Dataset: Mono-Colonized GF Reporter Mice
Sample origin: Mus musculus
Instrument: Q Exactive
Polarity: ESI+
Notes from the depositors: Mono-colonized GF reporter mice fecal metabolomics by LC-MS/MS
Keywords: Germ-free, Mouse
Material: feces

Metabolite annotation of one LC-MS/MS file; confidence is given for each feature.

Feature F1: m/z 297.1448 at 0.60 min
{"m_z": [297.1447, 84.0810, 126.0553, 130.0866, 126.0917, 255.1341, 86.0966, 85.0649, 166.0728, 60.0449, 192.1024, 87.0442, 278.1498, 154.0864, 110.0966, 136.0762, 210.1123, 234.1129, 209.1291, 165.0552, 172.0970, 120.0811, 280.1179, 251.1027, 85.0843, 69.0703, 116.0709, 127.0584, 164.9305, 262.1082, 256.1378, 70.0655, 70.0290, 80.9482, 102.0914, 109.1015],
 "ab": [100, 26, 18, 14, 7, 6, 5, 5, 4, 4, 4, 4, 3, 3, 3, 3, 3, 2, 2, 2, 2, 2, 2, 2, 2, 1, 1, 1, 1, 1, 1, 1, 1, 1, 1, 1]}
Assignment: Likely formula C14H20N2O5 ([M+H]+, ion C14H21N2O5+). Class: Carboxylic acids and derivatives. Confidence 0.94.
Structure candidates, most likely first: 0.07 CC(=O)NC(CCCCn1cc(O)c(=O)cc1C)C(=O)O as [M+H]+ (in silico); 0.04 CC(=O)NC(CCCC[n+]1cc(O)cc(CO)c1)C(=O)O as [M]+; 0.04 CC(=O)NC(CCCCn1ccc(=O)c(O)c1C)C(=O)O as [M+H]+ (in silico); 0.85 none of these

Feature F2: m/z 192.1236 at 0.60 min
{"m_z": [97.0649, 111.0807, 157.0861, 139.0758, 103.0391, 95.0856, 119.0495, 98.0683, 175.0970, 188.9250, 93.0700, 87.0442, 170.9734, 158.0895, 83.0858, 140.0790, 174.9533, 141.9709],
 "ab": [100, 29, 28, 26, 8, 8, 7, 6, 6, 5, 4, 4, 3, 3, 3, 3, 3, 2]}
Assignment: Likely formula C8H14O4 ([M+NH4]+, ion C8H18NO4+). Confidence 0.96.

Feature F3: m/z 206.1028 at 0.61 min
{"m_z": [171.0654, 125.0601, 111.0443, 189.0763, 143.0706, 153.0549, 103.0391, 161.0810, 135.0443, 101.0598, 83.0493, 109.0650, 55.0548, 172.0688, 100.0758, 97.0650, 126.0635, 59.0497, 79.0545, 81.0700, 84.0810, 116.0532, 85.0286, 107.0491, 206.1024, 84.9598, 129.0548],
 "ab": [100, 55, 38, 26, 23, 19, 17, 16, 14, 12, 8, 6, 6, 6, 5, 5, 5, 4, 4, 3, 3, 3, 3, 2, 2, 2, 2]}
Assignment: Likely formula C8H12O5 ([M+NH4]+, ion C8H16NO5+). Confidence 0.97.

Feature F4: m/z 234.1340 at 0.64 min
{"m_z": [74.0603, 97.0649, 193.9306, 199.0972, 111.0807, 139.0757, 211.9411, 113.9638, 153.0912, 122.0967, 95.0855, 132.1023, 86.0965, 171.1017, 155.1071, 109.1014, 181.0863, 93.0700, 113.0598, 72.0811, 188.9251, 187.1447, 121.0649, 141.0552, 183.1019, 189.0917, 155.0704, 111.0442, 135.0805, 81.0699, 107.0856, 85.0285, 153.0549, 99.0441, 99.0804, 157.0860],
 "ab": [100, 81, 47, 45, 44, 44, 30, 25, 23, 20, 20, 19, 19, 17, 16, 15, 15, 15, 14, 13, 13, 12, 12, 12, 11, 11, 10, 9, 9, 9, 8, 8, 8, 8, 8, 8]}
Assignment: Ion formula C10H20NO5+; adduct and structure open. Confidence 0.95.

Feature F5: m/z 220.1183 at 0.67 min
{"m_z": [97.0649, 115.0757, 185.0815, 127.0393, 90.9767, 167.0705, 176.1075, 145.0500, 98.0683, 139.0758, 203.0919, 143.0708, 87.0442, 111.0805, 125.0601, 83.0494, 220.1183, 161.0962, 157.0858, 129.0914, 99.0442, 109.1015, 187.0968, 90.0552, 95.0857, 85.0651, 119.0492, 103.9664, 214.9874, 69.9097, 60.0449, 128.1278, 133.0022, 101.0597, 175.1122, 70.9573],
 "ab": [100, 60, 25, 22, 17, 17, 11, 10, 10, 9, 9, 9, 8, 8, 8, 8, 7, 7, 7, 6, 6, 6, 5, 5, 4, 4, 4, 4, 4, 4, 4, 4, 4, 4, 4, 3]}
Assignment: Ion formula C9H18NO5+; adduct and structure open. Confidence 1.00.

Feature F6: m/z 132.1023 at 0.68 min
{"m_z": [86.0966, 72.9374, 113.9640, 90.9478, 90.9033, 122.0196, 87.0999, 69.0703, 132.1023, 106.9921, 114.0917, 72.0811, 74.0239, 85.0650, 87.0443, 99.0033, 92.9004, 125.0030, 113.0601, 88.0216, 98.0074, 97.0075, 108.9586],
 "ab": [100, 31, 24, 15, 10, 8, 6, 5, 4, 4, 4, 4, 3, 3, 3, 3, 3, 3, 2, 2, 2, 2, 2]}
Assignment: Ion formula C6H14NO2+; adduct and structure open. Possibly formed in the source. Confidence 1.00.

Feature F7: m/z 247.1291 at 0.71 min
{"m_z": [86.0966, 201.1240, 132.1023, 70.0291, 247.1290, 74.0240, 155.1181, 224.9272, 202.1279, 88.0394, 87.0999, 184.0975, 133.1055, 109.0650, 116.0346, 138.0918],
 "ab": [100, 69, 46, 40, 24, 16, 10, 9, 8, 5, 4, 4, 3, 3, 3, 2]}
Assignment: Likely formula C10H18N2O5 ([M+H]+, ion C10H19N2O5+). Confidence 0.98.
Structure candidates for C10H18N2O5 [M+H]+, most likely first: 0.43 beta-Aspartylleucine, CC(C)CC(NC(=O)CC(N)C(=O)O)C(=O)O; 0.03 Asp-Ile, CCC(C)C(NC(=O)C(N)CC(=O)O)C(=O)O; 0.54 none of these

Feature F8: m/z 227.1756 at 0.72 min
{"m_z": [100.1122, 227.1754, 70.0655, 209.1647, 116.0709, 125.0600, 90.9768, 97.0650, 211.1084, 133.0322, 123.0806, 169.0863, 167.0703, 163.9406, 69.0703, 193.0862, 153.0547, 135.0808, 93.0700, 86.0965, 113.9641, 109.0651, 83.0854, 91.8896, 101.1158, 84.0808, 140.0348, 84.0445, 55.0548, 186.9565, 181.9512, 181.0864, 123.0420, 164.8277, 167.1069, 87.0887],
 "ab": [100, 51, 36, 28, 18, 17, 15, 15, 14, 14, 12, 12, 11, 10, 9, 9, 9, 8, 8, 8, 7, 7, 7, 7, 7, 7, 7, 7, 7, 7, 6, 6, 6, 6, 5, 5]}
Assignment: Ion formula C12H23N2O2+; adduct and structure open. Confidence 0.96.

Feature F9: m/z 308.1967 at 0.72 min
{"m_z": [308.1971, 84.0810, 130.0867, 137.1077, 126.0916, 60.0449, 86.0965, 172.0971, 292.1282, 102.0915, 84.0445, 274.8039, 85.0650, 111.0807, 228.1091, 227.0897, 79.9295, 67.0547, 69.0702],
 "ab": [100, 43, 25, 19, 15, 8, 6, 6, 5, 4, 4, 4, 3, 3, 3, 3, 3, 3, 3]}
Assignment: Ion formula C16H26N3O3+; adduct and structure open. Confidence 1.00.
Structure candidates for C16H25N3O3 [M+H]+, most likely first: 0.09 CC(=O)NC(CCCCn1c(C)nc2c1CCCC2)C(=O)O (in silico); 0.04 CC(=O)NC(CCCCn1ccnc1C1CCCC1)C(=O)O (in silico); 0.87 none of these

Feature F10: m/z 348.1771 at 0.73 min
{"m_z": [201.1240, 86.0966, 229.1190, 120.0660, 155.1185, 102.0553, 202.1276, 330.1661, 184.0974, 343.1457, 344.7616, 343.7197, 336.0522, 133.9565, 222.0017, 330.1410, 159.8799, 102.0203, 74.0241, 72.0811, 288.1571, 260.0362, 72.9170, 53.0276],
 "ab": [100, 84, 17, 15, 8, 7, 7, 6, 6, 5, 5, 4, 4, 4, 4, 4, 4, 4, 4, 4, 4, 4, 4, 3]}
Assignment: Likely formula C14H25N3O7 ([M+H]+, ion C14H26N3O7+). Confidence 0.97.
Structure candidates for C14H25N3O7 [M+H]+, most likely first: 0.20 Asp-Leu-Thr, CC(C)CC(NC(=O)C(N)CC(=O)O)C(=O)NC(C(=O)O)C(C)O; 0.13 Asp-Ile-Thr, CCC(C)C(NC(=O)C(N)CC(=O)O)C(=O)NC(C(=O)O)C(C)O; 0.67 none of these

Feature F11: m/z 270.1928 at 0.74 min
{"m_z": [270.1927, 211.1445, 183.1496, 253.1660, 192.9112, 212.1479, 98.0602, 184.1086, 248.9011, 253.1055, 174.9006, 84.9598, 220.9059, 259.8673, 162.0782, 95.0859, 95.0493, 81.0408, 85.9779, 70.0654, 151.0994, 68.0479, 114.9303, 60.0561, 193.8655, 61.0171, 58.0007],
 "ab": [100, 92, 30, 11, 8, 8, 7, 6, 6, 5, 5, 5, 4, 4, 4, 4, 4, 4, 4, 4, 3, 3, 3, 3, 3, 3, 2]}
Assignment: Likely formula C12H23N5O2 ([M+H]+, ion C12H24N5O2+). Confidence 0.93.
Structure candidates for C12H23N5O2 [M+H]+, most likely first: 0.36 cyclo(L-Leu-Arg), CC(C)CC1NC(=O)C(CCCNC(=N)N)NC1=O; 0.08 CCC(C)C1NC(=O)C(CCCNC(=N)N)NC1=O (in silico); 0.56 none of these

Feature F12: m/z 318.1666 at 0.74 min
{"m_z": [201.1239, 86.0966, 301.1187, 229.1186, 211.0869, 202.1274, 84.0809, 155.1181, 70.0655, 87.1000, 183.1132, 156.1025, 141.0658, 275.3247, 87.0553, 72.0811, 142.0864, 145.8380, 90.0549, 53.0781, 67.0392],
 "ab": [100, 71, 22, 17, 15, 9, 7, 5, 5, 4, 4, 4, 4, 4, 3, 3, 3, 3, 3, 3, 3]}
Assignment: Likely formula C13H23N3O6 ([M+H]+, ion C13H24N3O6+). Confidence 0.99.
Structure candidates for C13H23N3O6 [M+H]+, most likely first: 0.16 Asp-Ile-Ala, CCC(C)C(NC(=O)C(N)CC(=O)O)C(=O)NC(C)C(=O)O; 0.09 Leu-Asp-Ala, CC(C)CC(N)C(=O)NC(CC(=O)O)C(=O)NC(C)C(=O)O; 0.07 Asp-Leu-Ala, CC(C)CC(NC(=O)C(N)CC(=O)O)C(=O)NC(C)C(=O)O; 0.04 Ile-Asp-Ala, CCC(C)C(N)C(=O)NC(CC(=O)O)C(=O)NC(C)C(=O)O; 0.64 none of these

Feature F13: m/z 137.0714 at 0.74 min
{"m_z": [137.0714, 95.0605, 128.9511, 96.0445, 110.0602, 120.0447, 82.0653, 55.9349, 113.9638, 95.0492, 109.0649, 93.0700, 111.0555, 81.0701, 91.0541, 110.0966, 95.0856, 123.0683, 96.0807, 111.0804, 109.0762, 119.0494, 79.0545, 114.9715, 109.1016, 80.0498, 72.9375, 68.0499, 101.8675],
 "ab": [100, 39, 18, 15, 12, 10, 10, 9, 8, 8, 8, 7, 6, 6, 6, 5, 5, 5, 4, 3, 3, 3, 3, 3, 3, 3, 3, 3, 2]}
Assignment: Ion formula C7H9N2O+; adduct and structure open. Confidence 0.91.

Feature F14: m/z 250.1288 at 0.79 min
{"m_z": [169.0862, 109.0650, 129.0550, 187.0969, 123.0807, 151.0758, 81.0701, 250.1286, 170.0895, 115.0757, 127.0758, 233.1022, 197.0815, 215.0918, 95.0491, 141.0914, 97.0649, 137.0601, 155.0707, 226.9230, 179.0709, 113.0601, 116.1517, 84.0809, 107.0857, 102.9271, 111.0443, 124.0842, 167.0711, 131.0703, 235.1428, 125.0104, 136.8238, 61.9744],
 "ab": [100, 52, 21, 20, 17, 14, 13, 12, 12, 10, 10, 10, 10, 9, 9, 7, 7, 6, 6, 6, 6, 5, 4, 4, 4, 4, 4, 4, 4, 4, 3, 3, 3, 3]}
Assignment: Ion formula C10H20NO6+; adduct and structure open. Confidence 1.00.

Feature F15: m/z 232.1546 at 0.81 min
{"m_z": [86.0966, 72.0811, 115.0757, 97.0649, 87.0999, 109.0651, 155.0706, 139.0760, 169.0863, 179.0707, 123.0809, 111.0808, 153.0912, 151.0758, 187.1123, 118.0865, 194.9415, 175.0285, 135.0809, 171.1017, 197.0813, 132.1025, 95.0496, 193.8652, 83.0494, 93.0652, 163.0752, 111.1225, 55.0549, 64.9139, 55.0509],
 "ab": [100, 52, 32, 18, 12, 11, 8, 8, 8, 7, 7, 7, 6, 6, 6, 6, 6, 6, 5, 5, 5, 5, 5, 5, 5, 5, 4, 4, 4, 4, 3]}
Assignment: Ion formula C11H22NO4+; adduct and structure open. Confidence 1.00.

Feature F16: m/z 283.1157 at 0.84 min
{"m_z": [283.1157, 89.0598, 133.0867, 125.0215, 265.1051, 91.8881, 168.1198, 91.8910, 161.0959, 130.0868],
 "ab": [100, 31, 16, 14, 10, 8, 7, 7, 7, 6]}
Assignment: Ion formula C12H20NaO6+; adduct and structure open. Confidence 0.90.

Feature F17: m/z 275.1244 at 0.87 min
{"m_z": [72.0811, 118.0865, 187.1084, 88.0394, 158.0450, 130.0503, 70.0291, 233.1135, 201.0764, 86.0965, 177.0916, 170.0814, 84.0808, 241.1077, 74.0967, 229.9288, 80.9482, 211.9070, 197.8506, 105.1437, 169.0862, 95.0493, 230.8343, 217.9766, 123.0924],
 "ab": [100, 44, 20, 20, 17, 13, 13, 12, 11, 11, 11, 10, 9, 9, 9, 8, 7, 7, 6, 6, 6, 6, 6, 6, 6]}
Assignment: Likely formula C11H18N2O6 ([M+H]+, ion C11H19N2O6+). Confidence 0.95.

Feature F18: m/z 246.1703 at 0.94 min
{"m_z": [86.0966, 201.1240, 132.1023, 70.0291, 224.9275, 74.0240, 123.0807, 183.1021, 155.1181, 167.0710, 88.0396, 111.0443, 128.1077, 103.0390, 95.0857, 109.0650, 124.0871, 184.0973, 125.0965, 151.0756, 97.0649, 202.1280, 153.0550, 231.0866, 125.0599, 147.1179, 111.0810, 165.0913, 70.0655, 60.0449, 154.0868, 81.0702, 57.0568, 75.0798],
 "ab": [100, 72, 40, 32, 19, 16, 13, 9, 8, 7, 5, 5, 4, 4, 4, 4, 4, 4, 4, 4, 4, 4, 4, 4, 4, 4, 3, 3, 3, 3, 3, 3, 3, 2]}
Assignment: Ion formula C12H24NO4+; adduct and structure open. Confidence 0.99.
